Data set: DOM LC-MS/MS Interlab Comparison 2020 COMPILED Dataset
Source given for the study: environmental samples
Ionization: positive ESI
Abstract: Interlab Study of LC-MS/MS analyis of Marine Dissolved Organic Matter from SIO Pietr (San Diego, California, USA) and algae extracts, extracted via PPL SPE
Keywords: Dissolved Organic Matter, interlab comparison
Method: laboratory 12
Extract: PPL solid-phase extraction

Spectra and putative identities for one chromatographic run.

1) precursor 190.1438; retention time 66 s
114.092 [12] C6H12NO+ loss of C3H8O2
154.123 [7] C9H16NO+ loss of 2 H2O
172.133 [100] C9H18NO2+ loss of H2O
173.137 [8]
190.144 [17] C9H20NO3+ (precursor)
-> C9H20NO3+; most likely C9H19NO3 as [M+H]+. No structure assigned.

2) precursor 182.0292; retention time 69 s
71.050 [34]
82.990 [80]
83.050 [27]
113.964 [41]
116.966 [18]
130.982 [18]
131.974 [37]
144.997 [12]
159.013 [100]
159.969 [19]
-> Unknown.

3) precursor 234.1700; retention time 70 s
59.050 [5] C3H7O+
98.097 [26] C6H12N+
101.060 [100] C5H9O2+
114.092 [5] C6H12NO+
116.107 [10] C6H14NO+
156.138 [32] C9H18NO+ loss of C2H6O3
174.149 [85] C9H20NO2+ loss of C2H4O2
175.152 [6]
216.159 [5] C11H22NO3+ loss of H2O
234.170 [85] C11H24NO4+ (precursor)
-> C11H24NO4+; most likely C11H23NO4 as [M+H]+. No structure assigned. Class: Carboxylic acids and derivatives.
Candidates for C11H23NO4 [M+H]+, with the chance of each: CC(=O)OC(C)CN(CC(C)O)CC(C)O (in silico), p=16%; none of these, p=84%

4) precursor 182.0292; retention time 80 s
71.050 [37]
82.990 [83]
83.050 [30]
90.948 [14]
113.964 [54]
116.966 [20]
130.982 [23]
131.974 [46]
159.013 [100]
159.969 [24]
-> No annotation.

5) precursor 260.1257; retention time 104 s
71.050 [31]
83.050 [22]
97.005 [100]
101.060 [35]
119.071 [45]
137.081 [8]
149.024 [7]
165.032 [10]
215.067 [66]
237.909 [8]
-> Unassigned.

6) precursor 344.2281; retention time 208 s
89.060 [100] C4H9O2+ (*CCOCCO)
107.071 [5] C4H11O3+ (*OCCOCCO)
133.086 [60] C6H13O3+ (*CCOCCOCCO)
177.112 [14] C8H17O4+ (*CCOCCOCCOCCO)
327.201 [33] C14H31O8+ loss of NH3
-> C14H30O8, seen as [M+NH4]+; assigned to heptaethylene glycol, OCCOCCOCCOCCOCCOCCOCCO.
Candidates for C14H30O8 [M+NH4]+, with the chance of each: heptaethylene glycol, OCCOCCOCCOCCOCCOCCOCCO, p=96%; none of these, p=4%

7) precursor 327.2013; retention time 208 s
89.060 [100] C4H9O2+ (*CCOCCO)
133.086 [46] C6H13O3+ (*CCOCCOCCO)
177.112 [12] C8H17O4+ (*CCOCCOCCOCCO)
327.201 [6] C14H31O8+ (precursor)
-> C14H30O8, seen as [M+H]+; assigned to heptaethylene glycol, OCCOCCOCCOCCOCCOCCOCCO. Class: Organooxygen compounds.
Candidates for C14H30O8 [M+H]+, with the chance of each: heptaethylene glycol, OCCOCCOCCOCCOCCOCCOCCO, p=99%; none of these, p=1%

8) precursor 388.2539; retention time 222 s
89.060 [100] C4H9O2+ (*CCOCCO)
107.071 [4] C4H11O3+ (*OCCOCCO)
133.086 [57] C6H13O3+ (*CCOCCOCCO)
177.112 [14] C8H17O4+ (*CCOCCOCCOCCO)
371.228 [21] C16H35O9+ loss of NH3
-> C16H34O9, seen as [M+NH4]+; assigned to Octaethylene glycol, OCCOCCOCCOCCOCCOCCOCCOCCO. Class: Organooxygen compounds.
Candidates for C16H34O9 [M+NH4]+, with the chance of each: Octaethylene glycol, OCCOCCOCCOCCOCCOCCOCCOCCO, p=90%; none of these, p=10%

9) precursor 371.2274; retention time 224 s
87.045 [5] C4H7O2+
89.060 [100] C4H9O2+ (*CCOCCO)
91.058 [10]
107.071 [5] C4H11O3+ (*OCCOCCO)
133.086 [54] C6H13O3+ (*CCOCCOCCO)
147.065 [5] C6H11O4+
177.112 [11] C8H17O4+ (*CCOCCOCCOCCO)
285.010 [4]
-> C16H34O9, seen as [M+H]+; assigned to Octaethylene glycol, OCCOCCOCCOCCOCCOCCOCCOCCO. Class: Organooxygen compounds.
Candidates for C16H34O9 [M+H]+, with the chance of each: Octaethylene glycol, OCCOCCOCCOCCOCCOCCOCCOCCO, p=91%; none of these, p=9%

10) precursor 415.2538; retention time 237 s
87.045 [4] C4H7O2+
89.060 [100] C4H9O2+
107.071 [5] C4H11O3+
133.086 [48] C6H13O3+
177.112 [11] C8H17O4+
-> Formula C18H38O10, ion [M+H]+. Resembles Nonaethylene glycol (OCCOCCOCCOCCOCCOCCOCCOCCOCCO) but not peak for peak; possibly an isomer. Class: Organic oxygen compounds > Organooxygen compounds.

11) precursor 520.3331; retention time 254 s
87.045 [8] C4H7O2+
89.060 [100] C4H9O2+ (*CCOCCO)
133.086 [62] C6H13O3+ (*CCOCCOCCO)
177.112 [16] C8H17O4+ (*CCOCCOCCOCCO)
503.305 [12] C22H47O12+ loss of NH3
-> undecaethylene glycol, C22H46O12, [M+NH4]+, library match (level 2). SMILES OCCOCCOCCOCCOCCOCCOCCOCCOCCOCCOCCO. (Organic oxygen compounds > Organooxygen compounds)

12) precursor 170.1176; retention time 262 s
55.055 [42] C4H7+
79.055 [40] C6H7+ loss of C3H9NO2
83.086 [76] C6H11+ loss of C3H5NO2
97.102 [100] C7H13+ loss of C2H3NO2
107.086 [87] C8H11+ loss of CH5NO2
124.112 [57] C8H14N+ loss of CH2O2
125.096 [90]
135.080 [41] C9H11O+ loss of H2O + NH3
146.961 [43]
170.118 [71] C9H16NO2+ (precursor)
-> Composition C9H16NO2+; not identified further.

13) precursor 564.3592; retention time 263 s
87.045 [10] C4H7O2+
89.060 [100] C4H9O2+ (*CCOCCO)
107.071 [4]
133.086 [61] C6H13O3+ (*CCOCCOCCO)
177.112 [16] C8H17O4+ (*CCOCCOCCOCCO)
547.332 [9] C24H51O13+ loss of NH3
-> [M+NH4]+, C24H50O13, OCCOCCOCCOCCOCCOCCOCCOCCOCCOCCOCCOCCO, dodecaethylene glycol [level 2]

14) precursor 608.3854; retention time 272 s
87.045 [14] C4H7O2+
89.060 [100] C4H9O2+
107.071 [5]
131.070 [5]
133.086 [60] C6H13O3+
177.112 [19] C8H17O4+
591.351 [7]
-> [M+NH4]+ of C26H54O14. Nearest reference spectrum HO-PEG13-OH, OCCOCCOCCOCCOCCOCCOCCOCCOCCOCCOCCOCCOCCO; the fit is partial, so an isomer is as likely.

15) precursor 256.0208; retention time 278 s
68.050 [6]
92.050 [8] C6H6N+ (*c1ccc(N)cc1)
101.017 [7] C3H5N2S+
108.045 [32] C6H6NO+
156.011 [100] C6H6NO2S+ (*S(=O)(=O)c1ccc(N)cc1)
256.021 [24] C9H10N3O2S2+ (precursor)
-> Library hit: Sulfathiazole; C9H9N3O2S2; [M+H]+; Nc1ccc(S(=O)(=O)Nc2nccs2)cc1. Regioisomers cannot be ruled out by MS2.

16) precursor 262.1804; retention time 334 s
57.071 [8] C4H9+
58.066 [27] C3H8N+
161.096 [2] C11H13O+
189.091 [5] C12H13O2+ loss of C4H11N
191.037 [2]
205.122 [2] C13H17O2+ loss of C3H7N
206.117 [2] C12H16NO2+ loss of C4H8
235.063 [3]
245.153 [4] C16H21O2+ loss of NH3
262.180 [100] C16H24NO2+ (precursor)
-> Composition C16H24NO2+; not identified further.

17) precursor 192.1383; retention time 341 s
58.066 [17] C3H8N+
72.082 [100] C4H10N+
86.097 [15] C5H12N+
88.076 [12] C4H10NO+
123.081 [5]
133.101 [5] C10H13+ loss of C2H5NO
135.081 [5] C9H11O+ loss of C3H7N
151.112 [6] C10H15O+ loss of C2H3N
175.112 [6] C12H15O+ loss of NH3
192.138 [78] C12H18NO+ (precursor)
-> Composition C12H18NO+; not identified further.

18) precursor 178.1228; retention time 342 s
58.066 [100] C3H8N+
72.082 [25] C4H10N+
74.061 [9] C3H8NO+
105.034 [9] C7H5O+ loss of C4H11N
137.096 [4]
178.123 [71] C11H16NO+ (precursor)
-> C11H16NO+; most likely C11H15NO as [M+H]+. No structure assigned.
Candidates, with the chance of each: 3-(dimethylamino)-1-phenylpropan-1-one, CN(C)CCC(=O)c1ccccc1 as [M+H]+, p=30%; Phenmetrazine, CC1NCCOC1c1ccccc1 as [M+H]+, p=10%; 3,3-dimethyl-2-phenyl-1,3-oxazolidin-3-ium, C[N+]1(C)CCOC1c1ccccc1 as [M]+, p=8%; N,N-dimethyl-1-(3-phenyloxiran-2-yl)methanamine, CN(C)CC1OC1c1ccccc1 as [M+H]+, p=4%; none of these, p=48%

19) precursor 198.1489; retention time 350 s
69.071 [11] C5H9+
91.055 [100] C7H7+
92.058 [6]
93.070 [5] C7H9+
97.065 [6] C6H9O+
107.086 [5] C8H11+ loss of C3H9NO2
135.117 [14]
152.143 [12] C10H18N+ loss of CH2O2
153.127 [7] C10H17O+ loss of CH3NO
198.149 [18] C11H20NO2+ (precursor)
-> Composition C11H20NO2+; not identified further.

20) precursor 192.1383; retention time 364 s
58.066 [29] C3H8N+
72.082 [100] C4H10N+
86.097 [26] C5H12N+
88.076 [16] C4H10NO+
107.086 [10] C8H11+ loss of C4H7NO
135.081 [13] C9H11O+ loss of C3H7N
147.117 [9] C11H15+ loss of CH3NO
151.112 [25] C10H15O+ loss of C2H3N
175.112 [13] C12H15O+ loss of NH3
192.138 [96] C12H18NO+ (precursor)
-> Composition C12H18NO+; not identified further.
